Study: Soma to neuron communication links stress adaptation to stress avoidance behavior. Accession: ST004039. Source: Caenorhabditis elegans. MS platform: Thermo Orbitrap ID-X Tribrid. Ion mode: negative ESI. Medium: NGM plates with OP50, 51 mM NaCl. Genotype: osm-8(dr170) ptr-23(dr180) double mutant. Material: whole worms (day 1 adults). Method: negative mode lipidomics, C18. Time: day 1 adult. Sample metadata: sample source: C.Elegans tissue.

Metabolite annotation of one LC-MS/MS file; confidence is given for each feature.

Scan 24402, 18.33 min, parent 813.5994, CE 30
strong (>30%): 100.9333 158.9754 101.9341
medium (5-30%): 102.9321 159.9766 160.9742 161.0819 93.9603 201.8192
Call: No annotation.

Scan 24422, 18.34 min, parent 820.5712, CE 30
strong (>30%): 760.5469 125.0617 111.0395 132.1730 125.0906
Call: Unassigned.

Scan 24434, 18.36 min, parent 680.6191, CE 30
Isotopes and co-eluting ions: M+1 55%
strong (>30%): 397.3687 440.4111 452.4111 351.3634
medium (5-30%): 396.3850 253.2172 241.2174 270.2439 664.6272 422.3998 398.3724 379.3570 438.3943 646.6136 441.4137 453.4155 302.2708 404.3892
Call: Composition C42H82NO5-; not identified further. Estimated probability 1.00.
Fragment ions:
241.2174: C15H29O2-
253.2172: C16H29O2-
270.2439: C16H32NO2-
302.2708: C17H36NO3-
351.3634: C24H47O-
379.3570: C25H47O2-
396.3850: C25H50NO2-
397.3687: C25H49O3-
404.3892: C27H50NO-
422.3998: C27H52NO2-
438.3943: C27H52NO3-
440.4111: C27H54NO3-
452.4111: C28H54NO3-

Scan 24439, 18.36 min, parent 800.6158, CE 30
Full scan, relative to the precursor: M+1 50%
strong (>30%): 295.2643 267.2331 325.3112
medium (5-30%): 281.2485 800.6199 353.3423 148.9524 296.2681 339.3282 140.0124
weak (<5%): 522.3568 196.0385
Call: Fragments are those of a phosphatidylethanolamine. Mass fits PE 40:1, C45H88NO8P, as [M-H]-.
Fragment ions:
140.0124: C2H7NO4P-
148.9524: C2NO5P-•
196.0385: C5H11NO5P-
267.2331: C17H31O2-
281.2485: C18H33O2-
295.2643: C19H35O2-
325.3112: C21H41O2-
353.3423: C23H45O2-
522.3568: C26H53NO7P-
800.6199: C45H87NO8P- (precursor)

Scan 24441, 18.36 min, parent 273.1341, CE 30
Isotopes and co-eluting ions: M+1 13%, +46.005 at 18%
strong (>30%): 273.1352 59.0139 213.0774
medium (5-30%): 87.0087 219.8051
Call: Composition C13H21O6-; not identified further. Estimated probability 0.94.
Fragment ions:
59.0139: C2H3O2-
87.0087: C3H3O3-
213.0774: C10H13O5- loss of C3H8O
273.1352: C13H21O6- (precursor)

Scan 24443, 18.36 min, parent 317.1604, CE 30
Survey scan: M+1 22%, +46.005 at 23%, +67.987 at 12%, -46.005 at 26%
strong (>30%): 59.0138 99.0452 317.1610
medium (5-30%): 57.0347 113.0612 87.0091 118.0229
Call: Composition C15H25O7-; not identified further. Estimated probability 0.92.
Fragment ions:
57.0347: C3H5O-
59.0138: C2H3O2-
87.0091: C3H3O3-
99.0452: C5H7O2-
113.0612: C6H9O2-
317.1610: C15H25O7- (precursor)

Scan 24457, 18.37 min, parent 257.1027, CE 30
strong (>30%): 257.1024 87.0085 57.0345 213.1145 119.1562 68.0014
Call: Composition C12H17O6-; not identified further. Estimated probability 0.96.
Fragment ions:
57.0345: C3H5O-
87.0085: C3H3O3-
257.1024: C12H17O6- (precursor)

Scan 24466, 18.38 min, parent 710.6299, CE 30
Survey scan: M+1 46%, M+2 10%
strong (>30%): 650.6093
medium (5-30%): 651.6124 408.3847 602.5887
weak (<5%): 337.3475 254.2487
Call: Composition C43H84NO6-; not identified further. Estimated probability 1.00.
Fragment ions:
254.2487: C16H32NO-
337.3475: C23H45O-
408.3847: C26H50NO2-
602.5887: C40H76NO2-
650.6093: C41H80NO4- loss of C2H4O2

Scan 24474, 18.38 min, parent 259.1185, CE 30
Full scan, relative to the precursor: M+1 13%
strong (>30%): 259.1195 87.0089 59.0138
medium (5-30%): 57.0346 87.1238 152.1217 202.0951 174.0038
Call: Composition C12H19O6-; not identified further. Estimated probability 0.99.
Fragment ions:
57.0346: C3H5O-
59.0138: C2H3O2-
87.0089: C3H3O3-
259.1195: C12H19O6- (precursor)

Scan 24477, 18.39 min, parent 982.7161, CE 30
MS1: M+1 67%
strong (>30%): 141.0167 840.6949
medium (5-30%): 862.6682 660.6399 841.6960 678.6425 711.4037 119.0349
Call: Unassigned.

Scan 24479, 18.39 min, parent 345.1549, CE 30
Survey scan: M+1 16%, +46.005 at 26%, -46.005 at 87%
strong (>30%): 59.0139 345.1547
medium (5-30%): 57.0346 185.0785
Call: Composition C16H25O8-; not identified further. Estimated probability 0.90.
Fragment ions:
57.0346: C3H5O-
59.0139: C2H3O2-
345.1547: C16H25O8- (precursor)

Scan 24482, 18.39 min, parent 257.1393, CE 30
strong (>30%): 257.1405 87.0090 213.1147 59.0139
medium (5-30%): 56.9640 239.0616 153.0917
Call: Composition C13H21O5-; not identified further. Estimated probability 0.98.
Fragment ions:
59.0139: C2H3O2-
87.0090: C3H3O3-
153.0917: C9H13O2-
257.1405: C13H21O5- (precursor)

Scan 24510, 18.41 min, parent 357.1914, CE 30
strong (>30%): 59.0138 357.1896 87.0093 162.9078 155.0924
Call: Composition C18H29O7-; not identified further. Estimated probability 0.94.
Fragment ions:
59.0138: C2H3O2-
87.0093: C3H3O3-
357.1896: C18H29O7- (precursor)

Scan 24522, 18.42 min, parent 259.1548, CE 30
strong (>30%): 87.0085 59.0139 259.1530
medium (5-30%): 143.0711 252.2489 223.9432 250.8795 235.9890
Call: Composition C13H23O5-; not identified further. Estimated probability 1.00.
Fragment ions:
59.0139: C2H3O2-
87.0085: C3H3O3-
143.0711: C7H11O3-
259.1530: C13H23O5- (precursor)

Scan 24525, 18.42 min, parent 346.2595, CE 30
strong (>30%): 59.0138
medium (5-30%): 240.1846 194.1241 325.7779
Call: Composition C18H36NO5-; not identified further. Estimated probability 0.90.
Fragment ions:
59.0138: C2H3O2-

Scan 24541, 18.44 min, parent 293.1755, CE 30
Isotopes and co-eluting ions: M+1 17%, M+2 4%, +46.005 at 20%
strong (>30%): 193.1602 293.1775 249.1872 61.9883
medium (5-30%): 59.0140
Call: Composition C17H25O4-; not identified further. Estimated probability 0.98.
Fragment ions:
59.0140: C2H3O2-
193.1602: C13H21O-
293.1775: C17H25O4- (precursor)

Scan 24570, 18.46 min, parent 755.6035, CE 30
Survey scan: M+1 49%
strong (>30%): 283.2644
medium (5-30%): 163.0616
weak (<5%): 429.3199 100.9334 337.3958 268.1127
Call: No confident match or formula.

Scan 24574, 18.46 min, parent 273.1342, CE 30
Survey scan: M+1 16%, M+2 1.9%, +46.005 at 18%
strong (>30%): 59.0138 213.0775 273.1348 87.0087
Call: Composition C13H21O6-; not identified further. Estimated probability 0.99.
Fragment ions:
59.0138: C2H3O2-
87.0087: C3H3O3-
213.0775: C10H13O5- loss of C3H8O
273.1348: C13H21O6- (precursor)

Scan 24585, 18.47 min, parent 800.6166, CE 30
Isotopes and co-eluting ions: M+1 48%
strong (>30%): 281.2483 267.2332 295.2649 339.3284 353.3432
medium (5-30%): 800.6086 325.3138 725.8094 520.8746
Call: Likely formula C45H88NO8P ([M-H]-, ion C45H87NO8P-). Likely class: Glycerophospholipids. Estimated probability 0.93.
Fragment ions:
267.2332: C17H31O2-
281.2483: C18H33O2-
295.2649: C19H35O2-
353.3432: C23H45O2-
800.6086: C45H87NO8P- (precursor)

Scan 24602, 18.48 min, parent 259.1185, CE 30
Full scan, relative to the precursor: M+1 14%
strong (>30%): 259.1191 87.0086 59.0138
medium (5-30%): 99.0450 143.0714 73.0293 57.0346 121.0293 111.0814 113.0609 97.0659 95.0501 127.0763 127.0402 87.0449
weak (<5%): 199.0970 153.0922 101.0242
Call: Composition C12H19O6-; not identified further. Estimated probability 1.00.
Fragment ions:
57.0346: C3H5O-
59.0138: C2H3O2-
73.0293: C3H5O2-
87.0086: C3H3O3-
87.0449: C4H7O2-
95.0501: C6H7O-
97.0659: C6H9O-
99.0450: C5H7O2-
101.0242: C4H5O3-
111.0814: C7H11O-
113.0609: C6H9O2-
121.0293: C7H5O2-
127.0402: C6H7O3-
127.0763: C7H11O2-
143.0714: C7H11O3-
153.0922: C9H13O2-
199.0970: C10H15O4- loss of C2H4O2
259.1191: C12H19O6- (precursor)

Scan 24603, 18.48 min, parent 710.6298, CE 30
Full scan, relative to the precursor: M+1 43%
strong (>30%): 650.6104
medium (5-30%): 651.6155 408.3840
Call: Composition C43H84NO6-; not identified further. Estimated probability 1.00.
Fragment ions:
408.3840: C26H50NO2-
650.6104: C41H80NO4- loss of C2H4O2

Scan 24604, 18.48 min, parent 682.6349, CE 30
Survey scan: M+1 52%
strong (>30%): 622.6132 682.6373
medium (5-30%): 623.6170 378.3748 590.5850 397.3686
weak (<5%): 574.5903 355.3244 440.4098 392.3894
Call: [M+CH3COO]- of Cer 40:0;O2, C40H81NO3. Estimated probability 0.93.
Fragment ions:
378.3748: C25H48NO-
392.3894: C26H50NO-
397.3686: C25H49O3-
440.4098: C27H54NO3-
622.6132: C40H80NO3- loss of C2H4O2
682.6373: C42H84NO5- (precursor)

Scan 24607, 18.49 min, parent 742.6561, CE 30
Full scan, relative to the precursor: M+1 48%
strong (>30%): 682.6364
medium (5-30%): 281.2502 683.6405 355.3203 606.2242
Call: [M+CH3COO]- of Cer 42:0;O4, C42H85NO5. Estimated probability 0.98.
Fragment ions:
682.6364: C42H84NO5- loss of C2H4O2

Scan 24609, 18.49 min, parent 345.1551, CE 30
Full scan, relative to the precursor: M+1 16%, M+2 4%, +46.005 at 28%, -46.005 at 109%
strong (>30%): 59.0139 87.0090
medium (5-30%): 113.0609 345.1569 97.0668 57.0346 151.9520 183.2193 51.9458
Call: Composition C16H25O8-; not identified further. Estimated probability 0.97.
Fragment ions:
57.0346: C3H5O-
59.0139: C2H3O2-
87.0090: C3H3O3-
97.0668: C6H9O-
113.0609: C6H9O2-
345.1569: C16H25O8- (precursor)

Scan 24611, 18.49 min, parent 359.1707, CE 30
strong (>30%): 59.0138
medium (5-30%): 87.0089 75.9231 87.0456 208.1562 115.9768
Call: Composition C17H27O8-; not identified further. Estimated probability 0.97.
Fragment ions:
59.0138: C2H3O2-
87.0089: C3H3O3-
87.0456: C4H7O2-

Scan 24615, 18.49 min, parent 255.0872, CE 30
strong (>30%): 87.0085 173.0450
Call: Composition C12H15O6-; not identified further. Estimated probability 0.97.
Fragment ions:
87.0085: C3H3O3-
173.0450: C7H9O5- loss of C5H6O

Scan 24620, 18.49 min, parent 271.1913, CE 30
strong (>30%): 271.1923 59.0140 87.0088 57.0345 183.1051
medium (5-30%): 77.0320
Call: Composition C15H27O4-; not identified further. Estimated probability 0.97.
Fragment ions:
57.0345: C3H5O-
59.0140: C2H3O2-
87.0088: C3H3O3-
271.1923: C15H27O4- (precursor)

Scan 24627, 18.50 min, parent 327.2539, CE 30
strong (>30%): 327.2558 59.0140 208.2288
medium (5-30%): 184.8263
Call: Composition C19H35O4-; not identified further. Estimated probability 0.90.
Fragment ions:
59.0140: C2H3O2-
327.2558: C19H35O4- (precursor)

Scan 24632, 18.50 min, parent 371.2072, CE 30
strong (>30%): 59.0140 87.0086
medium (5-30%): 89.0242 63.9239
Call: Composition C19H31O7-; not identified further. Estimated probability 0.91.
Fragment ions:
59.0140: C2H3O2-
87.0086: C3H3O3-
89.0242: C3H5O3-
